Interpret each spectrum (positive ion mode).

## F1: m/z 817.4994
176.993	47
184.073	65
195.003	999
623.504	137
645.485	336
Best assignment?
Ion formula probably C44H75NaO10P+. tR 2465 s.
Fragment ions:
m/z 176.993 C3H7NaO5P+
m/z 195.003 C3H9NaO6P+

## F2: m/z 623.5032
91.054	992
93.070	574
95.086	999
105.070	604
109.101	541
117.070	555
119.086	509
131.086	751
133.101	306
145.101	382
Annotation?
Likely formula C41H68O5 ([M+H-H2O]+, ion C41H67O4+). Likely class: Glycerolipids. tR 2480 s.
Fragment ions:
m/z 91.054 C7H7+
m/z 93.070 C7H9+
m/z 95.086 C7H11+
m/z 105.070 C8H9+
m/z 109.101 C8H13+
m/z 117.070 C9H9+
m/z 119.086 C9H11+
m/z 131.086 C10H11+
m/z 133.101 C10H13+
m/z 145.101 C11H13+

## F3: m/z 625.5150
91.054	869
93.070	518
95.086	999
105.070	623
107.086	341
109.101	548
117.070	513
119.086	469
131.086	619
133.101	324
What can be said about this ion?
Likely formula C41H70O5 ([M+H-H2O]+, ion C41H69O4+). tR 2501 s.
Fragment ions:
m/z 91.054 C7H7+
m/z 93.070 C7H9+
m/z 95.086 C7H11+
m/z 105.070 C8H9+
m/z 107.086 C8H11+
m/z 109.101 C8H13+
m/z 117.070 C9H9+
m/z 119.086 C9H11+
m/z 131.086 C10H11+
m/z 133.101 C10H13+

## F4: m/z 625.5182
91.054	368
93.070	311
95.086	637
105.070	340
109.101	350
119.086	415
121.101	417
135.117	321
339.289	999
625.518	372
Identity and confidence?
Likely formula C41H70O5 ([M+H-H2O]+, ion C41H69O4+). tR 2564 s.
Fragment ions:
m/z 91.054 C7H7+
m/z 93.070 C7H9+
m/z 95.086 C7H11+
m/z 105.070 C8H9+
m/z 109.101 C8H13+
m/z 119.086 C9H11+
m/z 121.101 C9H13+
m/z 135.117 C10H15+
m/z 339.289 C21H39O3+
m/z 625.518 C41H69O4+ (precursor)

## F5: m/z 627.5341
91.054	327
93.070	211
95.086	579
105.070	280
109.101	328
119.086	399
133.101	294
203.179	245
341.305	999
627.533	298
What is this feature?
Likely formula C41H72O5 ([M+H-H2O]+, ion C41H71O4+). Likely class: Glycerolipids. tR 2855 s.
Fragment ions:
m/z 91.054 C7H7+
m/z 93.070 C7H9+
m/z 95.086 C7H11+
m/z 105.070 C8H9+
m/z 109.101 C8H13+
m/z 119.086 C9H11+
m/z 133.101 C10H13+
m/z 203.179 C15H23+
m/z 341.305 C21H41O3+
m/z 627.533 C41H71O4+ (precursor)

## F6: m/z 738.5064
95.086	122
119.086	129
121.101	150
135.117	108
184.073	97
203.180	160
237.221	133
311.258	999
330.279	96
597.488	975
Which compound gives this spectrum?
Composition C41H73NO8P+; not identified further. tR 2910 s.
Fragment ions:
m/z 95.086 C7H11+
m/z 119.086 C9H11+
m/z 121.101 C9H13+
m/z 135.117 C10H15+
m/z 184.073 C5H15NO4P+
m/z 203.180 C15H23+
m/z 237.221 C16H29O+
m/z 311.258 C19H35O3+
m/z 330.279 C22H36NO+
m/z 597.488 C39H65O4+

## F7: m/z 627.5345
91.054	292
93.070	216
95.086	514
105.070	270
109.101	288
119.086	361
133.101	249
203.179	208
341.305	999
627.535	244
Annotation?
Likely formula C41H72O5 ([M+H-H2O]+, ion C41H71O4+). tR 2916 s.
Fragment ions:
m/z 91.054 C7H7+
m/z 93.070 C7H9+
m/z 95.086 C7H11+
m/z 105.070 C8H9+
m/z 109.101 C8H13+
m/z 119.086 C9H11+
m/z 133.101 C10H13+
m/z 203.179 C15H23+
m/z 341.305 C21H41O3+
m/z 627.535 C41H71O4+ (precursor)

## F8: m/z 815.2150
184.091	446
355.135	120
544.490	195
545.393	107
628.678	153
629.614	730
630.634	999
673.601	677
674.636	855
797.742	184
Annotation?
Unassigned. tR 2976 s.

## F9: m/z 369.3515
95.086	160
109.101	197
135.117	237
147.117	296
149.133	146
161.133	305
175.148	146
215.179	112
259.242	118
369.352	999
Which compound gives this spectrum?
Composition C27H45+; not identified further. tR 2997 s.
Fragment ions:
m/z 95.086 C7H11+
m/z 109.101 C8H13+
m/z 135.117 C10H15+
m/z 147.117 C11H15+
m/z 149.133 C11H17+
m/z 161.133 C12H17+
m/z 175.148 C13H19+
m/z 215.179 C16H23+
m/z 259.242 C19H31+
m/z 369.352 C27H45+ (precursor)

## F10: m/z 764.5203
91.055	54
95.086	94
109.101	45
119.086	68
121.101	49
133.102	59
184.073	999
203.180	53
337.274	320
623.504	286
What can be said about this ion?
Composition C43H75NO8P+; not identified further. Likely class: Glycerophospholipids. tR 3007 s.
Fragment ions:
m/z 91.055 C7H7+
m/z 95.086 C7H11+
m/z 109.101 C8H13+
m/z 119.086 C9H11+
m/z 121.101 C9H13+
m/z 133.102 C10H13+
m/z 184.073 C5H15NO4P+
m/z 203.180 C15H23+
m/z 337.274 C21H37O3+
m/z 623.504 C41H67O4+

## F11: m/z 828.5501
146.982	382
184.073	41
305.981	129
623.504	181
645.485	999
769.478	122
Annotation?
Likely formula C46H80NO8P ([M+Na]+, ion C46H80NNaO8P+). Likely class: Glycerophospholipids. tR 3072 s.
Fragment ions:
m/z 146.982 C2H5NaO4P+
m/z 769.478 C43H71NaO8P+ (loss of C3H9N)

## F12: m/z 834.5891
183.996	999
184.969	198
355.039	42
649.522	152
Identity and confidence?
Unknown. tR 3115 s.

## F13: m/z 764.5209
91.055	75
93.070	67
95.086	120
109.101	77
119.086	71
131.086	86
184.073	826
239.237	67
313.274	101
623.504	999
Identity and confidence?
Composition C43H75NO8P+; not identified further. Likely class: Glycerophospholipids. tR 3134 s.
Fragment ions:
m/z 91.055 C7H7+
m/z 93.070 C7H9+
m/z 95.086 C7H11+
m/z 109.101 C8H13+
m/z 119.086 C9H11+
m/z 131.086 C10H11+
m/z 184.073 C5H15NO4P+
m/z 239.237 C16H31O+
m/z 313.274 C19H37O3+
m/z 623.504 C41H67O4+

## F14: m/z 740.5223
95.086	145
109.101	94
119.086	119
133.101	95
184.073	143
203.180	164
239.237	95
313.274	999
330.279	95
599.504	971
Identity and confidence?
Composition C41H75NO8P+; not identified further. Likely class: Glycerophospholipids. tR 3134 s.
Fragment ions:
m/z 95.086 C7H11+
m/z 109.101 C8H13+
m/z 119.086 C9H11+
m/z 133.101 C10H13+
m/z 184.073 C5H15NO4P+
m/z 203.180 C15H23+
m/z 239.237 C16H31O+
m/z 313.274 C19H37O3+
m/z 330.279 C22H36NO+
m/z 599.504 C39H67O4+

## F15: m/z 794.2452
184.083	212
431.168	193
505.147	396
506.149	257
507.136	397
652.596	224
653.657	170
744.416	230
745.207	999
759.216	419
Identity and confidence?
Unknown. tR 3149 s.

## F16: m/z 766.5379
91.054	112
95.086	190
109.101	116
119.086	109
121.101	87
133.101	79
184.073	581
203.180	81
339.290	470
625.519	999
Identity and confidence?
Composition C43H77NO8P+; not identified further. tR 3165 s.
Fragment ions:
m/z 91.054 C7H7+
m/z 95.086 C7H11+
m/z 109.101 C8H13+
m/z 119.086 C9H11+
m/z 121.101 C9H13+
m/z 133.101 C10H13+
m/z 184.073 C5H15NO4P+
m/z 203.180 C15H23+
m/z 339.290 C21H39O3+
m/z 625.519 C41H69O4+

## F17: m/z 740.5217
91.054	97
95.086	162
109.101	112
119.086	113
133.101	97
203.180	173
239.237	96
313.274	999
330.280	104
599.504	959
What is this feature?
Composition C41H75NO8P+; not identified further. Likely class: Glycerophospholipids. tR 3194 s.
Fragment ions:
m/z 91.054 C7H7+
m/z 95.086 C7H11+
m/z 109.101 C8H13+
m/z 119.086 C9H11+
m/z 133.101 C10H13+
m/z 203.180 C15H23+
m/z 239.237 C16H31O+
m/z 313.274 C19H37O3+
m/z 330.280 C22H36NO+
m/z 599.504 C39H67O4+

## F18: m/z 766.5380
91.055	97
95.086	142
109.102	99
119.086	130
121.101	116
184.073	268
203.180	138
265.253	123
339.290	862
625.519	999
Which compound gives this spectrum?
Composition C43H77NO8P+; not identified further. Likely class: Glycerophospholipids. tR 3225 s.
Fragment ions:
m/z 91.055 C7H7+
m/z 95.086 C7H11+
m/z 109.102 C8H13+
m/z 119.086 C9H11+
m/z 121.101 C9H13+
m/z 184.073 C5H15NO4P+
m/z 203.180 C15H23+
m/z 265.253 C18H33O+
m/z 339.290 C21H39O3+
m/z 625.519 C41H69O4+

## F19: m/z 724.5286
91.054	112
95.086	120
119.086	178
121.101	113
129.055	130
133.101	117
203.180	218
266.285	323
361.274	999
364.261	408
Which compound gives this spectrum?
Composition C41H75NO7P+; not identified further. Likely class: Glycerophospholipids. tR 3253 s.
Fragment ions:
m/z 91.054 C7H7+
m/z 95.086 C7H11+
m/z 119.086 C9H11+
m/z 121.101 C9H13+
m/z 129.055 C6H9O3+
m/z 133.101 C10H13+
m/z 203.180 C15H23+
m/z 266.285 C18H36N+
m/z 361.274 C23H37O3+
m/z 364.261 C18H39NO4P+

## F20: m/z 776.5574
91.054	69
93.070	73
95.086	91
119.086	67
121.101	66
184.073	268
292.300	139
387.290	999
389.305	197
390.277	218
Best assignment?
Composition C45H79NO7P+; not identified further. tR 3309 s.
Fragment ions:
m/z 91.054 C7H7+
m/z 93.070 C7H9+
m/z 95.086 C7H11+
m/z 119.086 C9H11+
m/z 121.101 C9H13+
m/z 184.073 C5H15NO4P+
m/z 292.300 C20H38N+
m/z 387.290 C25H39O3+
m/z 389.305 C25H41O3+
m/z 390.277 C20H41NO4P+

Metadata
Organism or sample type: Mus musculus
Acquired on: LTQ Orbitrap Velos Pro
Preparation in this study: Lung homogenized in ammonium bicarbonate; MPLEx chloroform/methanol extraction, lipid (organic) phase analysed by LC-MS/MS on LTQ Orbitrap Velos Pro, positive mode.
Method: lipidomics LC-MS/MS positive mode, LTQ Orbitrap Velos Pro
Material: lung
Treatment: mock inoculation (PBS)
Time: 7 days
Data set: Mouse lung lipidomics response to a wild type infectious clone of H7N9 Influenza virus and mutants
Tags: omics, lipidomics, H7N9
